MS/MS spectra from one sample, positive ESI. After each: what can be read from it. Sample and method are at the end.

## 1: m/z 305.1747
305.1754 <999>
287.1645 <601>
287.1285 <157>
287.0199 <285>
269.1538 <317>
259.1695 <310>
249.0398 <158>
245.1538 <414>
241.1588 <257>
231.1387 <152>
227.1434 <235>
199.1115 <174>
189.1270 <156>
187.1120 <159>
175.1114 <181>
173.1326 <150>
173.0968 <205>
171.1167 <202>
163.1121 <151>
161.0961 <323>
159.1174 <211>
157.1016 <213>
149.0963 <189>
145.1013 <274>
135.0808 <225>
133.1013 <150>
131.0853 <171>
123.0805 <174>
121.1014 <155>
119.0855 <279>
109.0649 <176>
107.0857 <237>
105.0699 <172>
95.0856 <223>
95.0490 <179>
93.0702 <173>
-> The ion is C18H25O4+. tR 3.2 min.
Peaks: 305.1754 = C18H25O4+ precursor | 287.1645 = C18H23O3+ loss of H2O | 269.1538 = C18H21O2+ loss of 2 H2O | 259.1695 = C17H23O2+ loss of CH2O2 | 245.1538 = C16H21O2+ loss of C2H4O2 | 241.1588 = C17H21O+ loss of CH2O2 + H2O | 231.1387 = C15H19O2+ loss of C3H6O2 | 227.1434 = C16H19O+ loss of C2H6O3 | 199.1115 = C14H15O+ | 189.1270 = C13H17O+ | 187.1120 = C13H15O+ | 175.1114 = C12H15O+ | 173.0968 = C12H13O+ | 163.1121 = C11H15O+ | 161.0961 = C11H13O+ | 149.0963 = C10H13O+ | 135.0808 = C9H11O+ | 123.0805 = C8H11O+ | 119.0855 = C9H11+ | 109.0649 = C7H9O+ | 107.0857 = C8H11+ | 105.0699 = C8H9+ | 95.0856 = C7H11+ | 95.0490 = C6H7O+ | 93.0702 = C7H9+

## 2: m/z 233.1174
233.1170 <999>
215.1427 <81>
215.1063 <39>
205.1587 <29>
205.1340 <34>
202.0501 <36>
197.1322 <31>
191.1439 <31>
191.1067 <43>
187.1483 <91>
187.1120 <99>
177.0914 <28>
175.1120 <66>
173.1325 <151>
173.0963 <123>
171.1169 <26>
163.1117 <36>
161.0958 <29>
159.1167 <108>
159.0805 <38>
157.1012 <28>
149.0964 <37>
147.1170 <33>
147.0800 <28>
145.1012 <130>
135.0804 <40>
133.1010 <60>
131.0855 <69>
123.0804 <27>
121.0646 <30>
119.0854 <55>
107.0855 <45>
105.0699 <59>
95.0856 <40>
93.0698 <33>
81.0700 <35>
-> The ion is C14H17O3+. tR 3.4 min.
Peaks: 233.1170 = C14H17O3+ precursor | 215.1063 = C14H15O2+ loss of H2O | 191.1067 = C12H15O2+ loss of C2H2O | 187.1120 = C13H15O+ loss of CH2O2 | 177.0914 = C11H13O2+ loss of C3H4O | 175.1120 = C12H15O+ loss of C2H2O2 | 173.0963 = C12H13O+ loss of C2H4O2 | 163.1117 = C11H15O+ loss of C3H2O2 | 161.0958 = C11H13O+ loss of C3H4O2 | 159.0805 = C11H11O+ loss of C3H6O2 | 149.0964 = C10H13O+ loss of C4H4O2 | 147.0800 = C10H11O+ loss of C4H6O2 | 135.0804 = C9H11O+ loss of C5H6O2 | 123.0804 = C8H11O+ | 121.0646 = C8H9O+ | 119.0854 = C9H11+ | 107.0855 = C8H11+ | 105.0699 = C8H9+ | 95.0856 = C7H11+ | 93.0698 = C7H9+ | 81.0700 = C6H9+

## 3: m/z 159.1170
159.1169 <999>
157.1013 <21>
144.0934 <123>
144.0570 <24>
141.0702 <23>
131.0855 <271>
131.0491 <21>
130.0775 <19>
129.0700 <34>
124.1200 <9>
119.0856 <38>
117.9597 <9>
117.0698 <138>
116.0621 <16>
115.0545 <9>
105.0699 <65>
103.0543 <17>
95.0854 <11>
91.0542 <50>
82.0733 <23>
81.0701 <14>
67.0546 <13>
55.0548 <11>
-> The ion is C12H15+. tR 3.4 min.
Peaks: 144.0934 = C11H12+• | 129.0700 = C10H9+ loss of C2H6 | 119.0856 = C9H11+ loss of C3H4 | 117.0698 = C9H9+ loss of C3H6 | 105.0699 = C8H9+ loss of C4H6 | 103.0543 = C8H7+ loss of C4H8 | 91.0542 = C7H7+ loss of C5H8 | 81.0701 = C6H9+ loss of C6H6 | 67.0546 = C5H7+ loss of C7H8 | 55.0548 = C4H7+

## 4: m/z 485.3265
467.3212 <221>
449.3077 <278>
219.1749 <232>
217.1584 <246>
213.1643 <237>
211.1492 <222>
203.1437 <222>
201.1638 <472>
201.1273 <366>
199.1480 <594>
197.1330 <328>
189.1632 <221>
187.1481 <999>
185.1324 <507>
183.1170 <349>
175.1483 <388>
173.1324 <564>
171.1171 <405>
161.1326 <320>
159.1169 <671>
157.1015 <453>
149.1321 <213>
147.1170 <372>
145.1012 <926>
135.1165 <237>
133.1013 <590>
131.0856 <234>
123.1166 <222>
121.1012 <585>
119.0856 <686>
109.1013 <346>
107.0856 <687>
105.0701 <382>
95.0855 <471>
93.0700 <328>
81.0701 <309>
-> The ion is C30H45O5+. tR 3.4 min.
Peaks: 219.1749 = C15H23O+ | 217.1584 = C15H21O+ | 213.1643 = C16H21+ | 211.1492 = C16H19+ | 203.1437 = C14H19O+ | 201.1638 = C15H21+ | 201.1273 = C14H17O+ | 199.1480 = C15H19+ | 197.1330 = C15H17+ | 189.1632 = C14H21+ | 185.1324 = C14H17+ | 183.1170 = C14H15+ | 119.0856 = C9H11+ | 109.1013 = C8H13+ | 107.0856 = C8H11+ | 105.0701 = C8H9+ | 95.0855 = C7H11+ | 93.0700 = C7H9+ | 81.0701 = C6H9+

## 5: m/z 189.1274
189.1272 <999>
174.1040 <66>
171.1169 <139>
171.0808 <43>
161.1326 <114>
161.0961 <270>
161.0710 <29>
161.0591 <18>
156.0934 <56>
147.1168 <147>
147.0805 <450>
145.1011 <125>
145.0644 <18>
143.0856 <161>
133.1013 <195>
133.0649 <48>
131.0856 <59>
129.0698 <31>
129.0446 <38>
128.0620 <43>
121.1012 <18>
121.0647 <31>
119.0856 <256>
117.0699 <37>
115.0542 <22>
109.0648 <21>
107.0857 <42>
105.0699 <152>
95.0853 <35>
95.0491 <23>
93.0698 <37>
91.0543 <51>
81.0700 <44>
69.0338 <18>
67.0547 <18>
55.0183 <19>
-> The ion is C13H17O+. tR 3.3 min.
Peaks: 189.1272 = C13H17O+ precursor | 174.1040 = C12H14O+• | 161.0961 = C11H13O+ loss of C2H4 | 156.0934 = C12H12+• | 147.0805 = C10H11O+ loss of C3H6 | 143.0856 = C11H11+ loss of C2H6O | 133.0649 = C9H9O+ loss of C4H8 | 129.0698 = C10H9+ loss of C3H8O | 121.0647 = C8H9O+ loss of C5H8 | 119.0856 = C9H11+ loss of C4H6O | 117.0699 = C9H9+ loss of C4H8O | 115.0542 = C9H7+ loss of C4H10O | 109.0648 = C7H9O+ loss of C6H8 | 107.0857 = C8H11+ loss of C5H6O | 105.0699 = C8H9+ loss of C5H8O | 95.0853 = C7H11+ loss of C6H6O | 95.0491 = C6H7O+ loss of C7H10 | 93.0698 = C7H9+ loss of C6H8O | 91.0543 = C7H7+ loss of C6H10O | 81.0700 = C6H9+ | 69.0338 = C4H5O+ | 55.0183 = C3H3O+

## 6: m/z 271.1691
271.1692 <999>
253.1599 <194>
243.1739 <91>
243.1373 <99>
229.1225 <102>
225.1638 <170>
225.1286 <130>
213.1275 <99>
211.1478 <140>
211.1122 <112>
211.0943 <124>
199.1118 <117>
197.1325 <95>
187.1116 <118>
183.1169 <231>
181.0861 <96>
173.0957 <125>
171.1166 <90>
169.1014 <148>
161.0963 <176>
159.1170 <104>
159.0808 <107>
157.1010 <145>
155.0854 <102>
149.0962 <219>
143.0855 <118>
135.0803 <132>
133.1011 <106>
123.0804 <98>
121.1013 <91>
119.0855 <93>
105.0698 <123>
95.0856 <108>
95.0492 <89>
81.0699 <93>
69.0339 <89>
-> The ion is C18H23O2+. tR 3.2 min.
Peaks: 271.1692 = C18H23O2+ precursor | 243.1739 = C17H23O+ loss of CO | 243.1373 = C16H19O2+ loss of C2H4 | 229.1225 = C15H17O2+ loss of C3H6 | 225.1638 = C17H21+ loss of CH2O2 | 213.1275 = C15H17O+ loss of C3H6O | 211.1478 = C16H19+ loss of C2H4O2 | 211.1122 = C15H15O+ loss of C3H8O | 199.1118 = C14H15O+ loss of C4H8O | 197.1325 = C15H17+ loss of C3H6O2 | 187.1116 = C13H15O+ loss of C5H8O | 183.1169 = C14H15+ loss of C4H8O2 | 173.0957 = C12H13O+ loss of C6H10O | 169.1014 = C13H13+ | 161.0963 = C11H13O+ | 159.0808 = C11H11O+ | 155.0854 = C12H11+ | 149.0962 = C10H13O+ | 143.0855 = C11H11+ | 135.0803 = C9H11O+ | 123.0804 = C8H11O+ | 119.0855 = C9H11+ | 105.0698 = C8H9+ | 95.0856 = C7H11+ | 95.0492 = C6H7O+ | 81.0699 = C6H9+ | 69.0339 = C4H5O+

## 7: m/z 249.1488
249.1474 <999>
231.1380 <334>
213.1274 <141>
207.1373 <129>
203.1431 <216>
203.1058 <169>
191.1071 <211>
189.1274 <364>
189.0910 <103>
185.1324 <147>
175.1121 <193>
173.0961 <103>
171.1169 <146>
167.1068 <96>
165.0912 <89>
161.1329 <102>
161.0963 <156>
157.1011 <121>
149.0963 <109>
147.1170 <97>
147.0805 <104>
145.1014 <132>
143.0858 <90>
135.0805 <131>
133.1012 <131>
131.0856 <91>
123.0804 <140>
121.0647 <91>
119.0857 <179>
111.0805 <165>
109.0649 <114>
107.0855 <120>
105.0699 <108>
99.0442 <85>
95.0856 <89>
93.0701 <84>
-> The ion is C15H21O3+. Class: Prenol lipids. tR 3.3 min.
Peaks: 249.1474 = C15H21O3+ precursor | 231.1380 = C15H19O2+ loss of H2O | 213.1274 = C15H17O+ loss of 2 H2O | 207.1373 = C13H19O2+ loss of C2H2O | 203.1431 = C14H19O+ loss of CH2O2 | 203.1058 = C13H15O2+ loss of C2H6O | 191.1071 = C12H15O2+ loss of C3H6O | 189.1274 = C13H17O+ loss of C2H4O2 | 189.0910 = C12H13O2+ loss of C3H8O | 185.1324 = C14H17+ loss of CH2O2 + H2O | 175.1121 = C12H15O+ loss of C3H6O2 | 173.0961 = C12H13O+ loss of C3H8O2 | 167.1068 = C10H15O2+ loss of C5H6O | 165.0912 = C10H13O2+ loss of C5H8O | 161.0963 = C11H13O+ loss of C4H8O2 | 149.0963 = C10H13O+ | 147.0805 = C10H11O+ | 143.0858 = C11H11+ | 135.0805 = C9H11O+ | 123.0804 = C8H11O+ | 121.0647 = C8H9O+ | 119.0857 = C9H11+ | 111.0805 = C7H11O+ | 109.0649 = C7H9O+ | 107.0855 = C8H11+ | 105.0699 = C8H9+ | 99.0442 = C5H7O2+ | 95.0856 = C7H11+ | 93.0701 = C7H9+

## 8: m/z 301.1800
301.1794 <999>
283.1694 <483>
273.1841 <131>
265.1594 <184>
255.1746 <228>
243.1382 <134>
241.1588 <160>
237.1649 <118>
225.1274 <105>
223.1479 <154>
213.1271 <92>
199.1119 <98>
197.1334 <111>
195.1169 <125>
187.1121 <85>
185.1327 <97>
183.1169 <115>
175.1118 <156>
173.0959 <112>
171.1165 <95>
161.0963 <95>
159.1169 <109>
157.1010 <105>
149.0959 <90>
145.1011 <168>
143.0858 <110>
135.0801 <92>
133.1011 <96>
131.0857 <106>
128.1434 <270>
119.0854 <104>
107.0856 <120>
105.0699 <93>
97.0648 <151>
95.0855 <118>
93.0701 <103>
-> The ion is C19H25O3+. tR 3.3 min.
Structure candidates, most likely first: CC12CCC3C(C=CC4=CC(=O)CCC43C)C1CC(=O)OC2 as [M+H]+: 5% | CC12CCC3C(CC(O)C4=CC(=O)CCC43C)C1CCC(=O)O2 as [M+H-H2O]+: 5% | CC12CCC(=O)C=C1C=CC1C2CCC2(C)C(O)C3OC3C12 as [M+H]+: 3% | none of these: 87%
Peaks: 301.1794 = C19H25O3+ precursor | 283.1694 = C19H23O2+ loss of H2O | 273.1841 = C18H25O2+ loss of CO | 265.1594 = C19H21O+ loss of 2 H2O | 255.1746 = C18H23O+ loss of CH2O2 | 243.1382 = C16H19O2+ loss of C3H6O | 241.1588 = C17H21O+ loss of C2H4O2 | 237.1649 = C18H21+ loss of CH2O2 + H2O | 225.1274 = C16H17O+ loss of C3H8O2 | 223.1479 = C17H19+ loss of C2H6O3 | 213.1271 = C15H17O+ loss of C4H8O2 | 199.1119 = C14H15O+ | 197.1334 = C15H17+ | 195.1169 = C15H15+ | 187.1121 = C13H15O+ | 185.1327 = C14H17+ | 183.1169 = C14H15+ | 175.1118 = C12H15O+ | 173.0959 = C12H13O+ | 161.0963 = C11H13O+ | 149.0959 = C10H13O+ | 143.0858 = C11H11+ | 135.0801 = C9H11O+ | 119.0854 = C9H11+ | 107.0856 = C8H11+ | 105.0699 = C8H9+ | 97.0648 = C6H9O+ | 95.0855 = C7H11+ | 93.0701 = C7H9+

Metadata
Source given for the study: environmental samples
MS platform: Q Exactive
Sample: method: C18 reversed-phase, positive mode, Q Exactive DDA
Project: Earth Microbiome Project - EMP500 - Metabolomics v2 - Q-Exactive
